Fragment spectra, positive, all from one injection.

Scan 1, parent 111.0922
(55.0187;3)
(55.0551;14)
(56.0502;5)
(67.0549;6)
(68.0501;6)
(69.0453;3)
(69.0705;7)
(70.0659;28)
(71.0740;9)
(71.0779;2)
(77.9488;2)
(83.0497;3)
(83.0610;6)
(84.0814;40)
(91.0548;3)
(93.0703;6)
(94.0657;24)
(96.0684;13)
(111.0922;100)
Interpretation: Ion formula C6H11N2+; adduct and structure open. (p = 1.00). Observed at 992 s.
Peaks: 55.0551: C4H7+ loss of C2H4N2; 56.0502: C3H6N+ loss of C3H5N; 67.0549: C5H7+ loss of CH4N2; 68.0501: C4H6N+ loss of C2H5N; 69.0453: C3H5N2+ loss of C3H6; 69.0705: C5H9+ loss of CH2N2; 70.0659: C4H8N+ loss of C2H3N; 83.0610: C4H7N2+ loss of C2H4; 84.0814: C5H10N+ loss of HCN; 94.0657: C6H8N+ loss of NH3; 111.0922: precursor

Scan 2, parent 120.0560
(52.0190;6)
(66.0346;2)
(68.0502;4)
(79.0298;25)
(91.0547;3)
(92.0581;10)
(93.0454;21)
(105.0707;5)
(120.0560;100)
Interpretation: Ion formula C6H6N3+; adduct and structure open. (p = 1.00). Observed at 1058 s.
Peaks: 52.0190: C3H2N+ loss of C3H4N2; 66.0346: C4H4N+ loss of C2H2N2; 79.0298: C4H3N2+ loss of C2H3N; 93.0454: C5H5N2+ loss of HCN; 120.0560: precursor

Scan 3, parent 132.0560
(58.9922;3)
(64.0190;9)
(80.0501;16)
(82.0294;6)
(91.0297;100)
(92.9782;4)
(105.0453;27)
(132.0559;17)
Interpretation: Ion formula C7H6N3+; adduct and structure open. (p = 1.00). Observed at 1027 s.
Peaks: 64.0190: C4H2N+ loss of C3H4N2; 91.0297: C5H3N2+ loss of C2H3N; 105.0453: C6H5N2+ loss of HCN; 132.0559: precursor

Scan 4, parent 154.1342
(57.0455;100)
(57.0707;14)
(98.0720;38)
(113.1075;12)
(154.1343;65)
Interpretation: Ion C8H16N3+, likely [M+H]+ of C8H15N3; structure open. (p = 0.91). Observed at 1070 s.
Peaks: 57.0455: C2H5N2+ loss of C6H11N; 57.0707: C4H9+ loss of C4H7N3; 98.0720: C4H8N3+ loss of C4H8; 113.1075: C6H13N2+ loss of C2H3N; 154.1343: precursor

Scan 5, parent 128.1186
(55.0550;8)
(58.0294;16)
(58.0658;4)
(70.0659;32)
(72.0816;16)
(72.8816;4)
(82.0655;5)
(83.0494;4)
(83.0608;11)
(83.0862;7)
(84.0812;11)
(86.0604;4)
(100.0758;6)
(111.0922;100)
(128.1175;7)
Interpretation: Ion formula C6H14N3+; adduct and structure open. (p = 1.00). Observed at 1021 s.
Peaks: 55.0550: C4H7+ loss of C2H7N3; 58.0658: C3H8N+ loss of C3H6N2; 70.0659: C4H8N+ loss of C2H6N2; 72.0816: C4H10N+ loss of C2H4N2; 82.0655: C5H8N+ loss of CH6N2; 83.0608: C4H7N2+ loss of C2H7N; 84.0812: C5H10N+ loss of CH4N2; 111.0922: C6H11N2+ loss of NH3; 128.1175: precursor
Possible structures for C6H13N3 [M+H]+ (probability): 3-(3-aminopropylamino)propanenitrile, N#CCCNCCCN (25%); (2-methyl-1,4,5,6-tetrahydropyrimidin-6-yl)methanamine, CC1=NCCC(CN)N1 (5%); none of these (70%)

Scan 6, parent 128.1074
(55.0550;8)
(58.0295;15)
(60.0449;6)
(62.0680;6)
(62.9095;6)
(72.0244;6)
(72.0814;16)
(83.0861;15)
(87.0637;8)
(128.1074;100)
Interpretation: Ion formula C7H14NO+; adduct and structure open. (p = 0.99). Observed at 1077 s.
Peaks: 55.0550: C4H7+ loss of C3H7NO; 58.0295: C2H4NO+ loss of C5H10; 60.0449: C2H6NO+ loss of C5H8; 72.0814: C4H10N+ loss of C3H4O; 83.0861: C6H11+ loss of CH3NO; 128.1074: precursor

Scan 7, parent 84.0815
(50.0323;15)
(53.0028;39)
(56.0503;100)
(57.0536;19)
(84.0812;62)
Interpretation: Ion formula C5H10N+; adduct and structure open. (p = 0.91). Observed at 1024 s.
Peaks: 56.0503: C3H6N+ loss of C2H4; 84.0812: precursor
Possible structures for C5H9N [M+H]+ (probability): Pentanenitrile, CCCCC#N (16%); 2-methyl-3-methylideneazetidine, C=C1CNC1C (4%); none of these (80%)

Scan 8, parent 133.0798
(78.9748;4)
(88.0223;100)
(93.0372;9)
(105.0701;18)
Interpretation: Ion C5H13N2S+, likely [M+H]+ of C5H12N2S; structure open. (p = 0.98). Observed at 1049 s.
Peaks: 88.0223: C3H6NS+ loss of C2H7N
Possible structures for C5H12N2S [M+H]+ (probability): Tetramethylthiourea, CN(C)C(=S)N(C)C (55%); N,N'-Diethylthiourea, CCNC(=S)NCC (4%); none of these (41%)

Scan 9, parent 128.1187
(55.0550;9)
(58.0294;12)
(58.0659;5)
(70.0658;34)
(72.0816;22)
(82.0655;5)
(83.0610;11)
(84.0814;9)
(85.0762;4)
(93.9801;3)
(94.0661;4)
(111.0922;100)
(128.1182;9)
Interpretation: Ion formula C6H14N3+; adduct and structure open. (p = 1.00). Observed at 998 s.
Peaks: 55.0550: C4H7+ loss of C2H7N3; 58.0659: C3H8N+ loss of C3H6N2; 70.0658: C4H8N+ loss of C2H6N2; 72.0816: C4H10N+ loss of C2H4N2; 82.0655: C5H8N+ loss of CH6N2; 83.0610: C4H7N2+ loss of C2H7N; 84.0814: C5H10N+ loss of CH4N2; 85.0762: C4H9N2+ loss of C2H5N; 111.0922: C6H11N2+ loss of NH3; 128.1182: precursor
Possible structures for C6H13N3 [M+H]+ (probability): 3-(3-aminopropylamino)propanenitrile, N#CCCNCCCN (25%); (2-methyl-1,4,5,6-tetrahydropyrimidin-6-yl)methanamine, CC1=NCCC(CN)N1 (5%); none of these (70%)

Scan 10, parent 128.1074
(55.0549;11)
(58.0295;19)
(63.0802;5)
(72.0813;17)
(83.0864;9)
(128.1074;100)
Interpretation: Ion formula C7H14NO+; adduct and structure open. (p = 0.99). Observed at 1042 s.
Peaks: 55.0549: C4H7+ loss of C3H7NO; 58.0295: C2H4NO+ loss of C5H10; 72.0813: C4H10N+ loss of C3H4O; 83.0864: C6H11+ loss of CH3NO; 128.1074: precursor

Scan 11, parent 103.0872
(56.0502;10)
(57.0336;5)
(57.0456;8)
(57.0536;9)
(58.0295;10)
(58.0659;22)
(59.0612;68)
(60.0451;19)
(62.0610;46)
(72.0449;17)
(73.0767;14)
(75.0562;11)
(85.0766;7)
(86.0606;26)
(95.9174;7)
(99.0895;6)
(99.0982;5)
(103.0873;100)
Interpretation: Ion formula C4H11N2O+; adduct and structure open. (p = 0.96). Observed at 1005 s.
Peaks: 56.0502: C3H6N+ loss of CH5NO; 57.0336: C3H5O+ loss of CH6N2; 57.0456: C2H5N2+ loss of C2H6O; 58.0295: C2H4NO+ loss of C2H7N; 58.0659: C3H8N+ loss of CH3NO; 59.0612: C2H7N2+ loss of C2H4O; 60.0451: C2H6NO+ loss of C2H5N; 62.0610: C2H8NO+ loss of C2H3N; 72.0449: C3H6NO+ loss of CH5N; 73.0767: C3H9N2+ loss of CH2O; 75.0562: C2H7N2O+ loss of C2H4; 85.0766: C4H9N2+ loss of H2O; 86.0606: C4H8NO+ loss of NH3; 103.0873: precursor

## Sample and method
Acquired on: Q Exactive HF
Medium: BG11
Extract: 20% methanol
Treatment: CutA protein flow injection
Run type: medium control
Data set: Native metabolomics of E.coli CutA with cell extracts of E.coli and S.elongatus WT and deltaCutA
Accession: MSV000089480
